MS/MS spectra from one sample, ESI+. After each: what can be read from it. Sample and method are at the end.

{"Spectrum": 1, "SelectedIonMz": 492.3314, "Z": "1+", "peaks": {"80.0552": 3.0, "81.0704": [5.8, "C6H9+"], "83.0861": [5.3, "C6H11+"], "85.1018": [7.7, "C6H13+"], "87.0446": 3.6, "89.0602": 28.7, "95.0859": [5.8, "C7H11+"], "97.1016": [5.4, "C7H13+"], "109.1015": [4.2, "C8H13+"], "111.1171": 3.1, "119.0857": 3.1, "121.1014": 3.2, "133.0859": 17.4, "133.1007": 3.4, "147.1166": 3.6, "149.0233": [100.0, "C8H5O3+"], "163.0389": [54.6, "C9H7O3+"], "167.0334": 3.6, "177.1120": 7.0, "181.0494": [25.2, "C9H9O4+"], "245.2259": [10.9, "C18H29+"], "263.2367": [11.6, "C18H31O+"]}}
ID: C28H46NO6+; most likely C28H42O6 as [M+NH4]+. No structure assigned. (p = 0.97). It comes off at 7.5 min.

{"Spectrum": 2, "SelectedIonMz": 440.3160, "Z": "1+", "peaks": {"91.0548": 3.0, "95.0860": [14.9, "C7H11+"], "117.0700": [4.2, "C9H9+"], "129.0699": [4.6, "C10H9+"], "137.0961": 3.5, "157.0647": [6.9, "C11H9O+"], "197.1172": [7.1, "C11H17O3+"], "209.1171": [24.5, "C12H17O3+"], "241.1584": [5.8, "C17H21O+ (C11H21NO2 lost)"], "311.1640": [10.1, "C20H23O3+ (C8H19N lost)"], "395.2579": [100.0, "C26H35O3+ (C2H7N lost)"]}}
ID: The ion is C28H42NO3+. (p = 0.97). It comes off at 7.5 min.

{"Spectrum": 3, "SelectedIonMz": 409.2734, "Z": "1+", "peaks": {"81.0705": 2.4, "91.0546": [8.6, "C7H7+"], "95.0861": 3.0, "109.1015": [12.0, "C8H13+"], "117.0701": [9.0, "C9H9+"], "129.0699": [12.3, "C10H9+"], "131.0856": 3.1, "133.1012": 2.5, "143.0854": [6.4, "C11H11+"], "151.1120": [4.2, "C10H15O+"], "157.0647": [15.7, "C11H9O+"], "169.1223": [9.3, "C10H17O2+"], "171.0803": 2.6, "211.1325": [14.5, "C12H19O3+ (C15H18 lost)"], "223.1327": [78.3, "C13H19O3+ (C14H18 lost)"], "237.1484": [3.5, "C14H21O3+ (C13H16 lost)"], "241.1584": [11.7, "C17H21O+ (C10H16O2 lost)"], "279.1959": 2.7, "293.2106": [4.0, "C18H29O3+ (C9H8 lost)"], "325.1793": [17.6, "C21H25O3+ (C6H12 lost)"], "339.1955": 3.1, "409.2733": [100.0, "C27H37O3+ (precursor)"]}}
ID: The ion is C27H37O3+. (p = 0.98). It comes off at 7.6 min.

{"Spectrum": 4, "SelectedIonMz": 418.2734, "Z": "1+", "peaks": {"91.0547": [11.6, "C7H7+"], "105.0701": [2.6, "C8H9+"], "117.0700": [3.6, "C9H9+"], "129.0699": [5.2, "C10H9+"], "148.0394": [3.1, "C8H6NO2+"], "155.0855": [6.1, "C12H11+"], "158.0603": [1.8, "C10H8NO+"], "169.1015": [2.2, "C13H13+"], "211.1483": [2.3, "C16H19+"], "234.0911": [2.0, "C16H12NO+ (C12H24O lost)"], "256.1344": [2.0, "C16H18NO2+ (C12H18 lost)"], "276.1031": [2.1, "C18H14NO2+ (C10H22 lost)"], "281.2256": [3.2, "C21H29+ (C7H7NO2 lost)"], "284.1654": [1.8, "C18H22NO2+ (C10H14 lost)"], "316.1688": [5.9, "C22H22NO+ (C6H14O lost)"], "332.1643": [3.9, "C22H22NO2+ (C6H14 lost)"], "344.2007": [4.5, "C24H26NO+ (C4H10O lost)"], "360.1955": [4.9, "C24H26NO2+ (C4H10 lost)"], "382.2528": [2.0, "C28H32N+ (2 H2O lost)"], "400.2626": [11.9, "C28H34NO+ (H2O lost)"], "416.2580": 1.8, "418.2738": [100.0, "C28H36NO2+ (precursor)"]}}
ID: Formula only (level 4): ion C28H36NO2+; adduct uncertain. It comes off at 7.7 min.

{"Spectrum": 5, "SelectedIonMz": 419.3159, "Z": "1+", "peaks": {"85.1017": [45.7, "C6H13+"], "89.0602": 44.2, "127.1485": 3.6, "133.0860": 15.5, "149.0233": [100.0, "C8H5O3+"], "195.1228": 8.3}}
ID: C26H43O4+; most likely C26H42O4 as [M+H]+. No structure assigned. (p = 0.93). It comes off at 7.7 min.
Chance of each structure for C26H42O4 [M+H]+: Diisononyl phthalate, CC(C)CCCCCCOC(=O)c1ccccc1C(=O)OCCCCCCC(C)C (0.35); none of these (0.65)

{"Spectrum": 6, "SelectedIonMz": 331.3208, "Z": "1+", "peaks": {"80.9482": 14.5, "85.1018": [25.1, "C6H13+"], "89.0603": 100.0, "98.9846": 46.2, "107.0706": [84.5, "C4H11O3+"], "208.9001": 3.9, "252.9992": 3.9, "294.0529": 4.6, "304.6693": 4.6}}
ID: C20H43O3+; most likely C20H42O3 as [M+H]+. No structure assigned. (p = 0.98). It comes off at 7.8 min.
Chance of each structure for C20H42O3 [M+H]+: 2-(2-hexadecoxyethoxy)ethanol, CCCCCCCCCCCCCCCCOCCOCCO (0.46); 1-O-hexadecyl-2-O-methyl-glycerol, CCCCCCCCCCCCCCCCOCC(CO)OC (0.06); none of these (0.48)

{"Spectrum": 7, "SelectedIonMz": 410.3159, "Z": "1+", "peaks": {"80.9484": 6.0, "81.0704": [27.7, "C6H9+"], "95.0860": [15.4, "C7H11+"], "107.0857": [9.4, "C8H11+"], "109.1014": [19.3, "C8H13+"], "119.0857": [6.0, "C9H11+"], "121.1013": [13.2, "C9H13+"], "123.1169": [6.5, "C9H15+"], "135.1169": [10.8, "C10H15+"], "149.1323": [7.6, "C11H17+"], "150.0674": [10.3, "C9H10O2+•"], "151.0753": [100.0, "C9H11O2+"], "152.0830": 8.7, "164.0830": 7.7, "177.1637": [6.1, "C13H21+"], "189.0909": [38.8, "C12H13O2+"], "191.1066": [32.1, "C12H15O2+"], "203.1066": [14.6, "C13H15O2+"], "205.1225": [6.4, "C13H17O2+"], "206.1301": [10.5, "C13H18O2+•"], "218.1297": 6.0, "410.3167": [32.8, "C28H42O2+ (precursor)"]}}
ID: Precursor ion composition C28H42O2+; no structure assigned. It comes off at 8.0 min.

{"Spectrum": 8, "SelectedIonMz": 401.3414, "Z": "1+", "peaks": {"81.0704": [77.4, "C6H9+"], "93.0702": [26.8, "C7H9+"], "95.0859": [65.3, "C7H11+"], "105.0700": [27.9, "C8H9+"], "107.0859": [41.4, "C8H11+"], "109.1015": [51.7, "C8H13+"], "119.0858": [34.2, "C9H11+"], "121.1016": [42.3, "C9H13+"], "123.1170": [31.8, "C9H15+"], "133.1018": [21.4, "C10H13+"], "135.1169": [43.5, "C10H15+"], "147.1167": [27.7, "C11H15+"], "149.1325": [74.6, "C11H17+"], "159.1167": [32.3, "C12H15+"], "161.1324": [49.9, "C12H17+"], "163.1482": [30.0, "C12H19+"], "175.1487": [20.8, "C13H19+"], "189.1633": [31.2, "C14H21+"], "203.1793": [27.1, "C15H23+ (C12H22O2 lost)"], "217.1949": [75.4, "C16H25+ (C11H20O2 lost)"], "341.3209": [23.0, "C25H41+ (C2H4O2 lost)"], "401.3404": [100.0, "C27H45O2+ (precursor)"]}}
ID: The ion is C27H45O2+. (p = 1.00). It comes off at 8.0 min.
Chance of each structure for C27H46O3 [M+H-H2O]+: 3beta-Hydroxy-5beta-cholestan-26-oic acid, CC(CCCC(C)C1CCC2C3CCC4CC(O)CCC4(C)C3CCC12C)C(=O)O (0.26); CC(CCCC(C)C1CCC2C3CCC4CCCC(O)C4(C)C3CCC12C)C(=O)O (0.04); CCC1CC2C3CCC(C(C)CC(C)C(=O)O)C3(C)CCC2C2(C)CCC(O)CC12 (0.03); none of these (0.67)

{"Spectrum": 9, "SelectedIonMz": 338.3412, "Z": "1+", "peaks": {"81.0704": [33.3, "C6H9+"], "83.0861": [56.1, "C6H11+"], "85.1017": [14.5, "C6H13+"], "93.0703": [14.5, "C7H9+"], "95.0859": [37.2, "C7H11+"], "97.0652": [15.0, "C6H9O+"], "97.1016": [56.8, "C7H13+"], "100.0761": [16.9, "C5H10NO+"], "107.0858": [16.4, "C8H11+"], "109.1014": [24.9, "C8H13+"], "111.0807": [15.3, "C7H11O+"], "111.1171": [25.7, "C8H15+"], "114.0916": [18.4, "C6H12NO+"], "121.1013": [25.7, "C9H13+"], "123.1169": [13.4, "C9H15+"], "128.1070": [13.1, "C7H14NO+"], "135.1168": [28.3, "C10H15+"], "149.1324": [20.1, "C11H17+ (C11H27NO lost)"], "163.1479": [12.4, "C12H19+ (C10H25NO lost)"], "303.3042": [35.6, "C22H39+ (H2O + NH3 lost)"], "321.3148": [39.6, "C22H41O+ (NH3 lost)"], "338.3413": [100.0, "C22H44NO+ (precursor)"]}}
ID: The ion is C22H44NO+. Likely class: Fatty Acyls. May be an in-source fragment. (p = 1.00). It comes off at 8.0 min.

{"Spectrum": 10, "SelectedIonMz": 424.3313, "Z": "1+", "peaks": {"81.0704": [13.7, "C6H9+"], "93.0702": 3.6, "95.0860": [8.8, "C7H11+"], "107.0857": [4.1, "C8H11+"], "109.1016": [7.3, "C8H13+"], "121.1009": [6.8, "C9H13+"], "123.1169": 3.0, "135.1170": [4.3, "C10H15+"], "136.0881": 4.4, "149.1325": 3.6, "164.0831": [35.8, "C10H12O2+•"], "165.0909": [100.0, "C10H13O2+"], "189.0914": 3.3, "203.1066": [24.8, "C13H15O2+"], "205.1223": [17.1, "C13H17O2+"], "217.1216": 3.3, "220.1461": 7.2, "232.1453": 4.3, "424.3329": [53.7, "C29H44O2+ (precursor)"]}}
ID: Precursor ion composition C29H44O2+; no structure assigned. It comes off at 8.3 min.

{"Spectrum": 11, "SelectedIonMz": 596.5091, "Z": "1+", "peaks": {"83.0861": [5.2, "C6H11+"], "85.1017": [17.3, "C6H13+"], "87.0445": 3.5, "89.0602": 100.0, "97.1016": [7.9, "C7H13+"], "111.1171": [4.3, "C8H15+"], "117.0912": [4.7, "C6H13O2+"], "133.0859": 55.2, "177.1121": 17.7, "221.1381": 4.1, "327.2007": [9.0, "C14H31O8+"], "341.3410": 5.0, "385.3668": 3.7, "579.4827": [14.5, "C32H67O8+ (NH3 lost)"]}}
ID: C32H70NO8+; most likely C32H66O8 as [M+NH4]+. No structure assigned. (p = 0.97). It comes off at 8.3 min.
Chance of each structure for C32H66O8 [M+NH4]+: CCCCCCCCCCCCCCCCCCOCCOCCOCCOCCOCCOCCOCCO (0.51); none of these (0.49)

{"Spectrum": 12, "SelectedIonMz": 624.5395, "Z": "1+", "peaks": {"81.0703": 3.8, "83.0860": [6.9, "C6H11+"], "85.1019": [20.1, "C6H13+"], "87.0445": [4.8, "C4H7O2+"], "89.0602": 100.0, "95.0859": [4.2, "C7H11+"], "97.1017": [8.6, "C7H13+"], "99.1172": 3.7, "105.0340": [31.9, "C7H5O+"], "111.1168": [4.6, "C8H15+"], "117.0914": [4.9, "C6H13O2+"], "133.0859": 66.8, "177.1117": 21.6, "221.1379": 5.6, "325.1430": 16.0, "327.2010": [15.8, "C14H31O8+"], "341.3401": [9.2, "C22H45O2+"], "377.2852": 3.7, "485.3623": 19.2, "546.4722": 4.0, "579.4828": [24.4, "C32H67O8+ (C2H7N lost)"], "624.5405": [63.8, "C34H74NO8+ (precursor)"]}}
ID: C34H74NO8+; most likely C34H70O8 as [M+NH4]+. No structure assigned. (p = 0.93). It comes off at 8.4 min.
Chance of each structure for C34H70O8 [M+NH4]+: CCCCCCCCCCCCCCCCCCCCOCCOCCOCCOCCOCCOCCOCCO (in silico) (0.16); CC(C)CCCC(C)CCCC(C)CCCC(C)CCOCCOCCOCCOCCOCCOCCOCCO (0.06); none of these (0.78)

{"Spectrum": 13, "SelectedIonMz": 359.3517, "Z": "1+", "peaks": {"85.1016": [21.5, "C6H13+"], "89.0602": 100.0, "107.0706": [79.5, "C4H11O3+"], "137.9925": 5.3, "155.2000": 5.3, "193.8148": 5.3}}
ID: C22H47O3+; most likely C22H46O3 as [M+H]+. No structure assigned. (p = 0.97). It comes off at 8.5 min.
Chance of each structure for C22H46O3 [M+H]+: 2-(2-octadecoxyethoxy)ethanol, CCCCCCCCCCCCCCCCCCOCCOCCO (0.42); 2-[2-(16-methylheptadecoxy)ethoxy]ethanol, CC(C)CCCCCCCCCCCCCCCOCCOCCO (0.06); none of these (0.52)

{"Spectrum": 14, "SelectedIonMz": 616.4791, "Z": "1+", "peaks": {"85.1017": [5.8, "C6H13+"], "101.0601": [9.1, "C5H9O2+"], "111.0444": [19.9, "C6H7O2+"], "129.0547": [17.7, "C6H9O3+"], "147.0654": [5.4, "C6H11O4+"], "201.1122": [5.8, "C10H17O4+"], "327.2527": [100.0, "C19H35O4+"]}}
ID: C34H66NO8+; most likely C34H62O8 as [M+NH4]+. No structure assigned. Likely class: Fatty Acyls. (p = 0.98). It comes off at 8.6 min.

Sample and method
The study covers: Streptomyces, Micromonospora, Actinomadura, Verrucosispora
Instrument: Q Exactive
Strain: PTE-025
Method: Q Exactive, C18, positive mode
Extract: ethyl acetate
Medium: medium A1
Material: bacterial culture crude extract
Time: 7 days
Dataset: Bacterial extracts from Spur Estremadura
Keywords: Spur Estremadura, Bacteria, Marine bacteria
